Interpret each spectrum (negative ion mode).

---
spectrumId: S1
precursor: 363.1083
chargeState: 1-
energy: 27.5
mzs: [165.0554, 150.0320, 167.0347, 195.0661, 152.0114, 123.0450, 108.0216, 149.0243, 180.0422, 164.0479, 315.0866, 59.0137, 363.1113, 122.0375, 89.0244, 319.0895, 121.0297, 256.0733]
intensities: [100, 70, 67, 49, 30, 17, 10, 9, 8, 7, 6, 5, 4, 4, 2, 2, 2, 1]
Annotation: Ion formula C18H19O8-; adduct and structure open.
Fragment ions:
- m/z 363.1113 precursor
- m/z 315.0866 C17H15O6-
- m/z 195.0661 C10H11O4-
- m/z 167.0347 C8H7O4-
- m/z 165.0554 C9H9O3-
- m/z 152.0114 C7H4O4-•
- m/z 150.0320 C8H6O3-•
- m/z 149.0243 C8H5O3-
- m/z 123.0450 C7H7O2-
- m/z 108.0216 C6H4O2-•
- m/z 59.0137 C2H3O2-

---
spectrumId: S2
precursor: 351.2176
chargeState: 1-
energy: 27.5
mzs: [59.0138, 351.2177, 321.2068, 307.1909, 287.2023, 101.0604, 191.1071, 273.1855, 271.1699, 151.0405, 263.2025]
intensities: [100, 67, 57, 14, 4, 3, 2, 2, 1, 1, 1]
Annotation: Ion formula C20H31O5-; adduct and structure open.
Fragment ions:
- m/z 351.2177 precursor
- m/z 321.2068 C19H29O4-
- m/z 307.1909 C18H27O4-
- m/z 287.2023 C19H27O2-
- m/z 59.0138 C2H3O2-

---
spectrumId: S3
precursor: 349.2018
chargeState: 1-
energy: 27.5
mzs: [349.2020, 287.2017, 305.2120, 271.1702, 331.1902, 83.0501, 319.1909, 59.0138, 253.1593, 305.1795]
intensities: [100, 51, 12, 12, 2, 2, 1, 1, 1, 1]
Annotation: Ion formula C20H29O5-; adduct and structure open.
Fragment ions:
- m/z 349.2020 precursor
- m/z 305.2120 C19H29O3-
- m/z 287.2017 C19H27O2-
- m/z 271.1702 C18H23O2-

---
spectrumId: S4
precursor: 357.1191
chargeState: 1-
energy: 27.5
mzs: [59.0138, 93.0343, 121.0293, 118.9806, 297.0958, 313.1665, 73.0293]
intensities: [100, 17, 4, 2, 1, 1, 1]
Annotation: Ion C16H21O9-, likely [M-H]- of C16H22O9; structure open.
Fragment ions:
- m/z 93.0343 C6H5O-
- m/z 59.0138 C2H3O2-

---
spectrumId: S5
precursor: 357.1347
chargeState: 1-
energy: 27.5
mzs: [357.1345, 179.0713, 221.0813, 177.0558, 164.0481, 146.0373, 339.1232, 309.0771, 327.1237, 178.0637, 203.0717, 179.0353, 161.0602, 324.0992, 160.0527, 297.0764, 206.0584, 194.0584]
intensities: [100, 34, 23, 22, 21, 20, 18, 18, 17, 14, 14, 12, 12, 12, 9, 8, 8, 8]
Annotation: Ion C20H21O6-, likely [M-H]- of C20H22O6; structure open.
Candidates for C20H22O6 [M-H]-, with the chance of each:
- 0.45 Dehydrodiconiferyl alcohol, COc1cc(C2Oc3c(OC)cc(C=CCO)cc3C2CO)ccc1O
- 0.08 COc1cc(C2Oc3cc(C=CCO)cc(OC)c3C2CO)ccc1O
- 0.05 COc1cc(O)cc(C2Oc3c(OC)cc(C=CCO)cc3C2CO)c1 (in silico)
- 0.03 Hierochin A, COCC=Cc1cc(O)c2c(c1)C(CO)C(c1ccc(O)c(OC)c1)O2
- 0.39 none of these
Fragment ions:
- m/z 357.1345 precursor
- m/z 339.1232 C20H19O5-
- m/z 327.1237 C19H19O5-
- m/z 324.0992 C19H16O5-•
- m/z 309.0771 C18H13O5-
- m/z 297.0764 C17H13O5-
- m/z 221.0813 C12H13O4-
- m/z 206.0584 C11H10O4-•
- m/z 203.0717 C12H11O3-
- m/z 194.0584 C10H10O4-•
- m/z 179.0713 C10H11O3-
- m/z 179.0353 C9H7O4-
- m/z 178.0637 C10H10O3-•
- m/z 177.0558 C10H9O3-
- m/z 164.0481 C9H8O3-•
- m/z 161.0602 C10H9O2-
- m/z 160.0527 C10H8O2-•
- m/z 146.0373 C9H6O2-•

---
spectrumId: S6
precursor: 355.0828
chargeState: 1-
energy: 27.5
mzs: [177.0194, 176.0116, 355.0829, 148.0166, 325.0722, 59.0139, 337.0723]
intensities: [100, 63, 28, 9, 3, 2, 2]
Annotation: Ion C19H15O7-, likely [M-H]- of C19H16O7; structure open. Likely class: Coumarinolignans.
Candidates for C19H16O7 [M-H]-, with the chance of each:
- 0.07 COc1cc(C2Oc3cc4ccc(=O)oc4cc3OC2CO)ccc1O
- 0.04 Isodaphneticin, COc1cc(C2Oc3ccc4ccc(=O)oc4c3OC2CO)ccc1O
- 0.89 none of these
Fragment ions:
- m/z 355.0829 precursor
- m/z 177.0194 C9H5O4-

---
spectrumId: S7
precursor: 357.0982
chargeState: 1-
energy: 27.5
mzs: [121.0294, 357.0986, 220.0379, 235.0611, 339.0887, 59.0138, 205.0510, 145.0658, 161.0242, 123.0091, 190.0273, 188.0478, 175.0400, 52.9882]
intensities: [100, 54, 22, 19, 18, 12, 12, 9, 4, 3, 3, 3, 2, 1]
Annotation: Ion C19H17O7-, likely [M-H]- of C19H18O7; structure open.
Fragment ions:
- m/z 357.0986 precursor
- m/z 339.0887 C19H15O6-
- m/z 235.0611 C12H11O5-
- m/z 220.0379 C11H8O5-•
- m/z 205.0510 C11H9O4-
- m/z 145.0658 C10H9O-
- m/z 121.0294 C7H5O2-
- m/z 59.0138 C2H3O2-

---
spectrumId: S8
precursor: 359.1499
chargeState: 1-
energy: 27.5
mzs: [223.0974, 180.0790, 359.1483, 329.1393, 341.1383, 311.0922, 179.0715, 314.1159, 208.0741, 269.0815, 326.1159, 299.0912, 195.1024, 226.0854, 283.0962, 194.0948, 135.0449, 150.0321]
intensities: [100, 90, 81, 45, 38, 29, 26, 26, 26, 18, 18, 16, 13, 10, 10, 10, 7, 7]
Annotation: Ion C20H23O6-, likely [M-H]- of C20H24O6; structure open.
Candidates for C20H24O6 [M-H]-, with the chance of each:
- 0.18 Dihydrodehydrodiconiferyl alcohol, COc1cc(C2Oc3c(OC)cc(CCCO)cc3C2CO)ccc1O
- 0.08 COc1cc(O)cc(C2Oc3c(OC)cc(CCCO)cc3C2CO)c1
- 0.74 none of these
Fragment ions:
- m/z 359.1483 precursor
- m/z 341.1383 C20H21O5-
- m/z 329.1393 C19H21O5-
- m/z 326.1159 C19H18O5-•
- m/z 314.1159 C18H18O5-•
- m/z 311.0922 C18H15O5-
- m/z 269.0815 C16H13O4-
- m/z 226.0854 C11H14O5-•
- m/z 223.0974 C12H15O4-
- m/z 208.0741 C11H12O4-•
- m/z 195.1024 C11H15O3-
- m/z 180.0790 C10H12O3-•
- m/z 179.0715 C10H11O3-
- m/z 135.0449 C8H7O2-

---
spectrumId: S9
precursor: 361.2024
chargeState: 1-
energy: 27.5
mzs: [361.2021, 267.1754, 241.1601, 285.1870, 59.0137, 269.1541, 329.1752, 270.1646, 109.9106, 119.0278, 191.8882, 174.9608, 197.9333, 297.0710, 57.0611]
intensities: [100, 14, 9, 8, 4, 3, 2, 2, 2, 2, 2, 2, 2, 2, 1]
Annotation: Ion formula C21H29O5-; adduct and structure open.
Fragment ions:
- m/z 361.2021 precursor
- m/z 329.1752 C20H25O4-
- m/z 285.1870 C19H25O2-
- m/z 269.1541 C18H21O2-
- m/z 267.1754 C19H23O-
- m/z 241.1601 C17H21O-
- m/z 59.0137 C2H3O2-

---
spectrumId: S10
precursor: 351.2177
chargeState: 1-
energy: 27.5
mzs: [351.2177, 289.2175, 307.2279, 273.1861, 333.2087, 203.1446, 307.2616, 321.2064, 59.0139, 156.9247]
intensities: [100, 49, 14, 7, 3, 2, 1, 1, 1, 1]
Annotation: Ion formula C20H31O5-; adduct and structure open. Likely class: Prenol lipids.
Fragment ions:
- m/z 351.2177 precursor
- m/z 333.2087 C20H29O4-
- m/z 307.2279 C19H31O3-
- m/z 289.2175 C19H29O2-
- m/z 273.1861 C18H25O2-
- m/z 203.1446 C14H19O-

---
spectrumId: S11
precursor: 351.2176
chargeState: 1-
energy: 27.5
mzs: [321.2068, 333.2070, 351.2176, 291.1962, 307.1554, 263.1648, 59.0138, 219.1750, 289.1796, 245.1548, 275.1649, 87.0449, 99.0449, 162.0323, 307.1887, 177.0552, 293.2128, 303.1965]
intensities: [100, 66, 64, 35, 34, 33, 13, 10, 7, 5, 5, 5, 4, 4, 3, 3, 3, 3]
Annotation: Ion formula C20H31O5-; adduct and structure open.
Fragment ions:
- m/z 351.2176 precursor
- m/z 333.2070 C20H29O4-
- m/z 321.2068 C19H29O4-
- m/z 307.1554 C17H23O5-
- m/z 291.1962 C18H27O3-
- m/z 275.1649 C17H23O3-
- m/z 263.1648 C16H23O3-
- m/z 245.1548 C16H21O2-
- m/z 219.1750 C15H23O-
- m/z 99.0449 C5H7O2-
- m/z 87.0449 C4H7O2-
- m/z 59.0138 C2H3O2-

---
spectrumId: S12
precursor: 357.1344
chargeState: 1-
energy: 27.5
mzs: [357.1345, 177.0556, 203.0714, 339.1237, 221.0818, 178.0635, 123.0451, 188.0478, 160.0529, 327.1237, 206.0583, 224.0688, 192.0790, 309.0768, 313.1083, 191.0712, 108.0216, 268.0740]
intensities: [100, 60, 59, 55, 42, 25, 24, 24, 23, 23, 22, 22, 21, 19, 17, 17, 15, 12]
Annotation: Ion formula C20H21O6-; adduct and structure open.
Fragment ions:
- m/z 357.1345 precursor
- m/z 339.1237 C20H19O5-
- m/z 327.1237 C19H19O5-
- m/z 313.1083 C18H17O5-
- m/z 309.0768 C18H13O5-
- m/z 268.0740 C16H12O4-•
- m/z 224.0688 C11H12O5-•
- m/z 221.0818 C12H13O4-
- m/z 206.0583 C11H10O4-•
- m/z 203.0714 C12H11O3-
- m/z 192.0790 C11H12O3-•
- m/z 191.0712 C11H11O3-
- m/z 188.0478 C11H8O3-•
- m/z 178.0635 C10H10O3-•
- m/z 177.0556 C10H9O3-
- m/z 160.0529 C10H8O2-•
- m/z 123.0451 C7H7O2-
- m/z 108.0216 C6H4O2-•

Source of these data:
Study organism: Oryza sativa
Acquired on: Q Exactive
Title: Reference metabolome of Oryza sativa, several tissues, redundant spectra removed
